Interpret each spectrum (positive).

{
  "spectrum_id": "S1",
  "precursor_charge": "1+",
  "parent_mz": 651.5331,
  "data": {"651.534": [100, "C43H71O4+ (precursor)"], "95.085": [45, "C7H11+"], "131.086": [36, "C10H11+"], "91.054": [34, "C7H7+"], "109.101": [30, "C8H13+"], "119.085": [29, "C9H11+"], "93.070": [26, "C7H9+"], "105.070": [25, "C8H9+"], "117.070": [24, "C9H9+"], "145.101": [23, "C11H13+"], "133.101": [18, "C10H13+"], "107.085": [16, "C8H11+"], "159.117": [15, "C12H15+"], "97.101": [15, "C7H13+"]}
}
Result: Ion C43H71O4+, likely [M+H-H2O]+ of C43H72O5; structure open. Likely class: Glycerolipids. Confidence 0.95. Elutes at 996 s.

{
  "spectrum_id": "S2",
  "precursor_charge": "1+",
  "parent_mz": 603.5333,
  "data": {"265.251": [100, "C18H33O+"], "321.286": 36, "247.227": [21, "C14H31O3+"], "529.533": [20, "C37H69O+ (C2H2O3 lost)"], "135.089": 7, "149.113": 7, "163.124": 5, "303.325": 4, "547.500": 4, "151.113": 3, "342.401": 3, "323.268": 3, "137.121": 3, "191.156": 3}
}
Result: The ion is C39H71O4+. Confidence 0.93. Elutes at 1009 s.

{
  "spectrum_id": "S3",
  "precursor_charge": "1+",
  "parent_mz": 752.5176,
  "data": {"146.982": [100, "C2H5NaO4P+"], "569.454": 93, "547.472": 45, "693.446": [26, "C37H67NaO8P+ (C3H9N lost)"], "184.073": 13, "752.519": [11, "C40H76NNaO8P+ (precursor)"], "439.222": [7, "C21H37NaO6P+"], "311.258": [4, "C19H35O3+"], "237.221": 3, "476.313": 2, "219.211": 2}
}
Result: Ion C40H76NNaO8P+, likely [M+Na]+ of C40H76NO8P; structure open. Likely class: Glycerophospholipids. Confidence 0.98. Elutes at 1010 s.

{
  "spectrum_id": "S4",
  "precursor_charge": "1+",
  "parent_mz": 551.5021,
  "data": {"551.503": [100, "C35H67O4+ (precursor)"], "95.085": [28, "C7H11+"], "239.237": [24, "C16H31O+"], "109.101": [21, "C8H13+"], "123.117": [13, "C9H15+"], "97.101": [10, "C7H13+"], "137.132": [7, "C10H17+"], "111.117": [4, "C8H15+"], "221.226": [4, "C16H29+"], "151.148": [3, "C11H19+"], "125.132": [2, "C9H17+"], "165.164": [2, "C12H21+"], "179.180": 1, "139.148": 1}
}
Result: The ion is C35H67O4+. Likely class: Glycerolipids. Confidence 1.00. Elutes at 1013 s.

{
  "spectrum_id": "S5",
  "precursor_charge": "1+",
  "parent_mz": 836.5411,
  "data": {"651.534": 100, "341.305": [22, "C21H41O3+"], "95.085": [14, "C7H11+"], "131.086": [12, "C10H11+"], "109.101": [10, "C8H13+"], "119.085": [9, "C9H11+"], "91.054": [9, "C7H7+"], "93.070": [8, "C7H9+"], "385.274": [8, "C25H37O3+"], "145.101": [7, "C11H13+"], "105.070": [6, "C8H9+"], "117.070": [6, "C9H9+"], "133.101": [6, "C10H13+"], "267.268": [5, "C18H35O+"]}
}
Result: Lipid: PS 40:6 (C46H78NO10P, [M+H]+). Elutes at 1018 s.

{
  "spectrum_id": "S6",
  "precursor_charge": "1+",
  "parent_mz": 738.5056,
  "data": {"597.487": [100, "C39H65O4+ (C2H8NO4P lost)"], "311.258": [79, "C19H35O3+"], "203.179": [14, "C15H23+"], "237.221": [13, "C16H29O+"], "121.101": [10, "C9H13+"], "95.085": [10, "C7H11+"], "119.085": [8, "C9H11+"], "135.117": [8, "C10H15+"], "330.279": [8, "C22H36NO+"], "184.073": [8, "C5H15NO4P+"], "365.268": [6, "C22H37O4+"], "133.101": [6, "C10H13+"], "91.054": [6, "C7H7+"], "105.070": [6, "C8H9+"]}
}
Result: The ion is C41H73NO8P+. Likely class: Glycerophospholipids. Confidence 1.00. Elutes at 1033 s.

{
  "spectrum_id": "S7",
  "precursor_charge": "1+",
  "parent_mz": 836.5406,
  "data": {"651.532": 100, "207.998": 75, "341.305": [21, "C21H41O3+"], "120.966": 15, "95.085": [13, "C7H11+"], "209.002": 9, "210.003": 9, "629.541": 9, "109.101": [8, "C8H13+"], "184.073": 8, "119.086": [7, "C9H11+"], "91.054": [7, "C7H7+"], "105.070": [7, "C8H9+"], "93.070": [6, "C7H9+"]}
}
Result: Level 3: PS 40:6 | C46H78NO10P | [M+H]+. Elutes at 1047 s.

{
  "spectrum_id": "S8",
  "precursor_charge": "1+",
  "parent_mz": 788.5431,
  "data": {"603.534": [100, "C39H71O4+ (C3H8NO6P lost)"], "647.503": [22, "C36H72O7P+ (C6H7NO3 lost)"], "95.085": [10, "C7H11+"], "109.101": [7, "C8H13+"], "265.252": [5, "C18H33O+"], "184.073": 5, "263.237": [5, "C18H31O+"], "121.101": [5, "C9H13+"], "385.273": [4, "C25H37O3+"], "341.305": 4, "123.117": 4, "337.274": 4, "97.101": 4, "350.269": 4}
}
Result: [M+H]+ of PS 36:2, C42H78NO10P (rule-based lipid annotation). Only the total of carbons and double bonds is known. Elutes at 1057 s.

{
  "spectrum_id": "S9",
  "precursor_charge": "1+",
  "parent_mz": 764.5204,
  "data": {"623.503": [100, "C41H67O4+ (C2H8NO4P lost)"], "337.274": [73, "C21H37O3+"], "184.073": [52, "C5H15NO4P+"], "95.085": [17, "C7H11+"], "203.179": [15, "C15H23+"], "119.085": [11, "C9H11+"], "133.101": [10, "C10H13+"], "330.279": [9, "C22H36NO+"], "91.054": [8, "C7H7+"], "121.101": [7, "C9H13+"], "109.101": [7, "C8H13+"], "579.525": 7, "105.070": [7, "C8H9+"], "147.117": [7, "C11H15+"]}
}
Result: The ion is C43H75NO8P+. Likely class: Glycerophospholipids. Confidence 1.00. Elutes at 1065 s.

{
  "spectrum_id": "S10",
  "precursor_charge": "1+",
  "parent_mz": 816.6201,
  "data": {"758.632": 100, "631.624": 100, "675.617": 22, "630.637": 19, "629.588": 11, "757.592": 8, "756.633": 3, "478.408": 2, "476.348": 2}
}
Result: Unknown. Elutes at 1111 s.

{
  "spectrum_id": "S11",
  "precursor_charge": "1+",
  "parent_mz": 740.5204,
  "data": {"599.503": [100, "C39H67O4+ (C2H8NO4P lost)"], "313.274": [97, "C19H37O3+"], "203.179": [17, "C15H23+"], "95.085": [14, "C7H11+"], "119.085": [12, "C9H11+"], "239.237": [10, "C16H31O+"], "330.279": [10, "C22H36NO+"], "133.101": [9, "C10H13+"], "109.101": [9, "C8H13+"], "184.073": [8, "C5H15NO4P+"], "91.054": [8, "C7H7+"], "105.070": [7, "C8H9+"], "367.284": [7, "C22H39O4+"], "123.117": [6, "C9H15+"]}
}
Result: The ion is C41H75NO8P+. Likely class: Glycerophospholipids. Confidence 1.00. Elutes at 1141 s.

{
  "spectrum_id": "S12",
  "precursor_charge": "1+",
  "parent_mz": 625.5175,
  "data": {"339.289": [100, "C21H39O3+"], "625.518": [51, "C41H69O4+ (precursor)"], "95.085": [45, "C7H11+"], "119.085": [31, "C9H11+"], "109.101": [29, "C8H13+"], "91.054": [28, "C7H7+"], "121.101": [28, "C9H13+"], "135.117": [26, "C10H15+"], "203.179": [25, "C15H23+"], "133.101": [24, "C10H13+"], "93.070": [21, "C7H9+"], "265.252": [21, "C18H33O+"], "105.070": [20, "C8H9+"], "97.101": [18, "C7H13+"]}
}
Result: The ion is C41H69O4+. Likely class: Glycerolipids. Confidence 0.98. Elutes at 1153 s.

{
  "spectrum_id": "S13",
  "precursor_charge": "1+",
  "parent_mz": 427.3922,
  "data": {"427.393": [100, "C30H51O+ (precursor)"], "409.383": [92, "C30H49+ (H2O lost)"], "109.101": [21, "C8H13+"], "179.143": [18, "C12H19O+"], "215.179": [18, "C16H23+"], "229.195": [17, "C17H25+ (C13H26O lost)"], "123.117": [16, "C9H15+"], "95.085": [15, "C7H11+"], "163.148": [14, "C12H19+"], "149.132": [14, "C11H17+"], "135.117": [13, "C10H15+"], "161.132": [13, "C12H17+"], "137.132": [13, "C10H17+"], "121.101": [10, "C9H13+"]}
}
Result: Ion C30H51O+, likely [M+H]+ of C30H50O; structure open. Likely class: Prenol lipids. Confidence 0.71. Elutes at 1153 s.
Possible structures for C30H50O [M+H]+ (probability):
obtusifoliol, C=C(CCC(C)C1CCC2(C)C3=C(CCC12C)C1(C)CCC(O)C(C)C1CC3)C(C)C, p=0.12
cycloartenol, CC(C)=CCCC(C)C1CCC2(C)C3CCC4C(C)(C)C(O)CCC45CC35CCC12C, p=0.07
lanosterol, CC(C)=CCCC(C)C1CCC2(C)C3=C(CCC12C)C1(C)CCC(O)C(C)(C)C1CC3, p=0.06
Citrostadienol, CC=C(CCC(C)C1CCC2C3=CCC4C(C)C(O)CCC4(C)C3CCC21C)C(C)C, p=0.06
C=C(CCC=C(C)CCC=C(C)C)C1CCC2C1(C)CCC1C(C)(C)C(O)CCC12C, p=0.04
something else, p=0.65

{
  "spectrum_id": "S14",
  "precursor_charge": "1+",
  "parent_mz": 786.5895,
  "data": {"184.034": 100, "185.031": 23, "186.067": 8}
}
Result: No confident match or formula. Elutes at 1176 s.

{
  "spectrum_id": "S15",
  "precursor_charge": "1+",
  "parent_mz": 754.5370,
  "data": {"613.519": [100, "C40H69O4+ (C2H8NO4P lost)"], "327.289": [38, "C20H39O3+"], "339.289": [34, "C21H39O3+"], "184.073": [14, "C5H15NO4P+"], "95.085": [11, "C7H11+"], "109.101": [7, "C8H13+"], "203.179": [7, "C15H23+"], "121.101": [7, "C9H13+"], "325.274": [7, "C20H37O3+"], "135.117": [5, "C10H15+"], "119.085": [5, "C9H11+"], "191.180": [5, "C14H23+"], "93.070": [5, "C7H9+"], "97.101": [4, "C7H13+"]}
}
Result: The ion is C42H77NO8P+. Likely class: Glycerophospholipids. Confidence 0.99. Elutes at 1181 s.

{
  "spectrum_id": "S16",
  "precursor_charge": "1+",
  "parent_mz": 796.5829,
  "data": {"184.076": [100, "C12H10NO+"], "736.542": [43, "C43H77O7P+•"], "753.546": [21, "C43H78O8P+ (C2H5N lost)"], "737.545": 19, "655.559": 8, "612.649": 7, "735.687": 4, "673.605": 3, "654.562": 3, "613.562": 3}
}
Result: The ion is C45H83NO8P+. Likely class: Glycerophospholipids. Confidence 0.98. Elutes at 1185 s.

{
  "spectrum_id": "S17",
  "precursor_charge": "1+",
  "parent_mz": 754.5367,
  "data": {"613.519": [100, "C40H69O4+ (C2H8NO4P lost)"], "327.289": [79, "C20H39O3+"], "184.073": [23, "C5H15NO4P+"], "203.179": [14, "C15H23+"], "95.085": [9, "C7H11+"], "119.086": [9, "C9H11+"], "330.279": [8, "C22H36NO+"], "253.253": [7, "C17H33O+"], "109.101": [7, "C8H13+"], "133.101": [6, "C10H13+"], "381.300": [6, "C23H41O4+"], "91.054": [5, "C7H7+"], "105.070": [5, "C8H9+"], "269.226": [4, "C20H29+"]}
}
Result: The ion is C42H77NO8P+. Likely class: Glycerophospholipids. Confidence 1.00. Elutes at 1201 s.

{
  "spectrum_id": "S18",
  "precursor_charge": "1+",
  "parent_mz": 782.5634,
  "data": {"146.982": [100, "C2H5NaO4P+"], "599.501": 77, "577.519": 51, "723.494": [28, "C39H73NaO8P+ (C3H9N lost)"], "782.567": [11, "C42H82NNaO8P+ (precursor)"], "184.073": 4, "467.253": 4, "441.238": 4, "265.253": 2}
}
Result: Lipid PC 34:1 (C42H82NO8P, [M+Na]+); chains and positions are not fixed. Confidence 0.97. Elutes at 1215 s.

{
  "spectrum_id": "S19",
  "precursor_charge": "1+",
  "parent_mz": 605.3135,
  "data": {"279.114": [100, "C15H20O3P+"], "271.205": [57, "C19H27O+"], "605.315": [47, "C33H51O6P2+ (precursor)"], "335.177": [45, "C19H28O3P+"], "215.143": [26, "C15H19O+"], "223.052": [24, "C11H12O3P+"], "213.164": [13, "C16H21+"], "297.125": 12, "243.174": [10, "C17H23O+"], "159.080": [9, "C11H11O+"], "193.041": 9, "343.086": 8, "241.062": 7, "361.096": 6}
}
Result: Bis (2,4-di-tert-butylphenyl) pentaerythritol diphosphite, C33H50O6P2, [M+H]+, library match (level 2). SMILES CC(C)(C)c1ccc(OP2OCC3(CO2)COP(Oc2ccc(C(C)(C)C)cc2C(C)(C)C)OC3)c(C(C)(C)C)c1. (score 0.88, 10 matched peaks). Elutes at 1217 s.

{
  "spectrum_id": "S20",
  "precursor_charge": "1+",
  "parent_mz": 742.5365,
  "data": {"601.519": [100, "C39H69O4+ (C2H8NO4P lost)"], "313.274": [87, "C19H37O3+"], "95.085": [12, "C7H11+"], "205.195": [11, "C15H25+"], "121.101": [9, "C9H13+"], "239.237": [9, "C16H31O+"], "109.101": [9, "C8H13+"], "332.295": [9, "C22H38NO+"], "93.070": [8, "C7H9+"], "107.085": [7, "C8H11+"], "271.242": [7, "C20H31+"], "184.073": [7, "C5H15NO4P+"], "135.117": [7, "C10H15+"], "123.117": [6, "C9H15+"]}
}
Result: The ion is C41H77NO8P+. Likely class: Glycerophospholipids. Confidence 1.00. Elutes at 1226 s.

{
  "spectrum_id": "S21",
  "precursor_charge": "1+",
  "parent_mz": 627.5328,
  "data": {"341.305": [100, "C21H41O3+"], "627.534": [42, "C41H71O4+ (precursor)"], "95.085": [31, "C7H11+"], "119.085": [26, "C9H11+"], "203.179": [24, "C15H23+"], "109.101": [20, "C8H13+"], "133.101": [20, "C10H13+"], "91.054": [19, "C7H7+"], "105.070": [18, "C8H9+"], "93.070": [11, "C7H9+"], "97.101": [11, "C7H13+"], "123.117": [10, "C9H15+"], "395.315": [10, "C24H43O4+"], "121.101": [10, "C9H13+"]}
}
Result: Ion C41H71O4+, likely [M+H-H2O]+ of C41H72O5; structure open. Likely class: Glycerolipids. Confidence 0.95. Elutes at 1255 s.

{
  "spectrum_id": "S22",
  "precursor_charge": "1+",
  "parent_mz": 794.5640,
  "data": {"653.550": [100, "C43H73O4+ (C2H8NO4P lost)"], "184.073": [64, "C5H15NO4P+"], "367.321": [23, "C23H43O3+"], "95.085": [10, "C7H11+"], "109.101": [7, "C8H13+"], "119.085": [6, "C9H11+"], "91.054": [6, "C7H7+"], "131.086": [6, "C10H11+"], "133.101": [6, "C10H13+"], "121.101": [5, "C9H13+"], "203.180": [5, "C15H23+"], "105.070": [5, "C8H9+"], "341.305": [4, "C21H41O3+"], "93.070": [4, "C7H9+"]}
}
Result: The ion is C45H81NO8P+. Likely class: Glycerophospholipids. Confidence 1.00. Elutes at 1262 s.

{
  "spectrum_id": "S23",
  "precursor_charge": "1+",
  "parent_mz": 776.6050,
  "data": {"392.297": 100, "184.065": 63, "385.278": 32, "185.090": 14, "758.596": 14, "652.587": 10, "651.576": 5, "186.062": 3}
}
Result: Unknown. Elutes at 1282 s.

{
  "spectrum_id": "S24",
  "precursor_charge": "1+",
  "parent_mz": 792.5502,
  "data": {"651.532": [100, "C41H72NaO4+ (C2H8NO4P lost)"], "164.008": [67, "C2H8NNaO4P+"], "629.550": 43, "749.509": [39, "C41H75NaO8P+ (C2H5N lost)"], "120.966": 21, "792.551": [17, "C43H80NNaO8P+ (precursor)"], "465.238": [4, "C23H39NaO6P+"], "733.515": 4, "669.543": 4, "145.998": 3, "184.073": 3, "443.253": 3}
}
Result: Ion C43H80NNaO8P+, likely [M+Na]+ of C43H80NO8P; structure open. Likely class: Glycerophospholipids. Confidence 0.96. Elutes at 1299 s.

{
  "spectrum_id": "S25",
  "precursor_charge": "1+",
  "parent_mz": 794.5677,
  "data": {"653.549": [100, "C43H73O4+ (C2H8NO4P lost)"], "652.534": 14, "164.008": 13, "184.073": [12, "C5H15NO4P+"], "630.554": 8, "341.305": [7, "C21H41O3+"], "95.085": [7, "C7H11+"], "120.966": 7, "119.085": [5, "C9H11+"], "109.101": [5, "C8H13+"], "356.295": [4, "C24H38NO+"], "133.101": [4, "C10H13+"], "203.179": [4, "C15H23+"], "91.054": [4, "C7H7+"]}
}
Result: The ion is C45H81NO8P+. Likely class: Glycerophospholipids. Confidence 0.97. Elutes at 1303 s.

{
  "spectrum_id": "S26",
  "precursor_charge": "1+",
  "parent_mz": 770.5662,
  "data": {"629.550": [100, "C41H73O4+ (C2H8NO4P lost)"], "184.073": [37, "C5H15NO4P+"], "341.305": [22, "C21H41O3+"], "95.085": [10, "C7H11+"], "109.101": [6, "C8H13+"], "332.295": [6, "C22H38NO+"], "121.101": [5, "C9H13+"], "93.070": [5, "C7H9+"], "177.164": [5, "C13H21+"], "267.268": [4, "C18H35O+"], "123.117": [4, "C9H15+"], "135.117": [4, "C10H15+"], "97.101": 4, "107.085": 4}
}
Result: The ion is C43H81NO8P+. Likely class: Glycerophospholipids. Confidence 1.00. Elutes at 1311 s.

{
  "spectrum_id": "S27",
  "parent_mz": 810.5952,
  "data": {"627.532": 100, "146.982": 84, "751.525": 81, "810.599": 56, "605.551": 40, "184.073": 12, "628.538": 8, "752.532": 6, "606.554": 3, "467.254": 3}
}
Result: Unassigned. Elutes at 1313 s.

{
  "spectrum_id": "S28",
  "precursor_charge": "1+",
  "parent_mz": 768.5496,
  "data": {"164.008": [100, "C2H8NNaO4P+"], "627.532": [97, "C39H72NaO4+ (C2H8NO4P lost)"], "605.550": 93, "120.966": 48, "725.509": [25, "C39H75NaO8P+ (C2H5N lost)"], "441.238": [8, "C21H39NaO6P+"], "768.552": [7, "C41H80NNaO8P+ (precursor)"], "145.998": [5, "C2H6NNaO3P+"], "645.544": [4, "C39H74NaO5+ (C2H6NO3P lost)"], "443.252": 4, "461.264": 3, "265.252": 3, "184.073": 2}
}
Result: Lipid PE 36:1 (C41H80NO8P, [M+Na]+); chains and positions are not fixed. Confidence 0.97. Elutes at 1334 s.

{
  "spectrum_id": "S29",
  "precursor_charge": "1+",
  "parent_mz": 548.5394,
  "data": {"264.268": [100, "C18H34N+"], "236.237": [23, "C16H30N+"], "282.279": [20, "C18H36NO+"], "252.269": [12, "C17H34N+"], "254.248": 4, "224.238": 3, "284.295": 2}
}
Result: ceramide; Cer 18:1;O2/18:0; C36H71NO3; [M+H-H2O]+. Elutes at 1341 s.

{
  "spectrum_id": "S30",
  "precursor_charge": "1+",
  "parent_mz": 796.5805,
  "data": {"184.073": [100, "C5H15NO4P+"], "655.565": [49, "C43H75O4+ (C2H8NO4P lost)"], "369.336": [45, "C23H45O3+"], "203.179": [9, "C15H23+"], "95.085": [7, "C7H11+"], "796.572": 6, "164.008": 6, "330.279": [5, "C22H36NO+"], "119.085": [5, "C9H11+"], "133.101": [5, "C10H13+"], "654.549": 4, "109.101": [4, "C8H13+"], "423.348": 4, "91.054": 4}
}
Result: The ion is C45H83NO8P+. Likely class: Glycerophospholipids. Confidence 1.00. Elutes at 1345 s.

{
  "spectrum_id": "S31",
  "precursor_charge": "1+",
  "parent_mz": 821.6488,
  "data": {"638.584": 100, "762.576": [34, "C43H82NNaO6P+ (C3H9N lost)"], "146.982": [12, "C2H5NaO4P+"], "598.592": 3, "821.651": [2, "C46H91N2NaO6P+ (precursor)"], "616.603": 2}
}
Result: Ion C46H91N2NaO6P+, likely [M+Na]+ of C46H91N2O6P; structure open. Likely class: Sphingolipids. Confidence 0.99. Elutes at 1355 s.

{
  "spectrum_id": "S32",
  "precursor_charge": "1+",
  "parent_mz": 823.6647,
  "data": {"640.600": 100, "764.593": [62, "C43H84NNaO6P+ (C3H9N lost)"], "146.982": [23, "C2H5NaO4P+"], "823.666": [7, "C46H93N2NaO6P+ (precursor)"], "618.617": 6, "184.073": 3}
}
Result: Ion C46H93N2NaO6P+, likely [M+Na]+ of C46H93N2O6P; structure open. Likely class: Sphingolipids. Confidence 0.92. Elutes at 1380 s.

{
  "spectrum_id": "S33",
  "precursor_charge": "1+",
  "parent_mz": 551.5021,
  "data": {"551.503": [100, "C35H67O4+ (precursor)"], "95.085": [50, "C7H11+"], "109.101": [35, "C8H13+"], "239.237": [29, "C16H31O+"], "123.117": [21, "C9H15+"], "97.101": [15, "C7H13+"], "137.132": [11, "C10H17+"], "111.117": [6, "C8H15+"], "221.226": [6, "C16H29+"], "151.148": [4, "C11H19+"], "125.132": [3, "C9H17+"], "165.164": [3, "C12H21+"], "139.148": 1, "179.179": 1}
}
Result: The ion is C35H67O4+. Likely class: Glycerolipids. Confidence 1.00. Elutes at 1385 s.

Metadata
Organism or sample type: Homo sapiens
Acquired on: LTQ Orbitrap Velos
Study design: Lipidomics of human cell lines to see how Zika virus infection changes host lipids, especially sphingolipids. Huh7 cells were mock or Zika infected for 24 and 48 h, HEK293T cells expressed ZIKV NS4B versus empty vector, and Huh7 cells were treated with sphingolipid synthesis inhibitors versus vehicle.
Sample: treatment: Zika virus infection; material: cultured cells (lipid extract); time: 48 h post infection; strain: Huh7 cell line; method: positive ion mode lipidomics, LC-MS/MS
Title: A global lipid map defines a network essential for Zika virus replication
Keywords: lipidomics, Zika virus
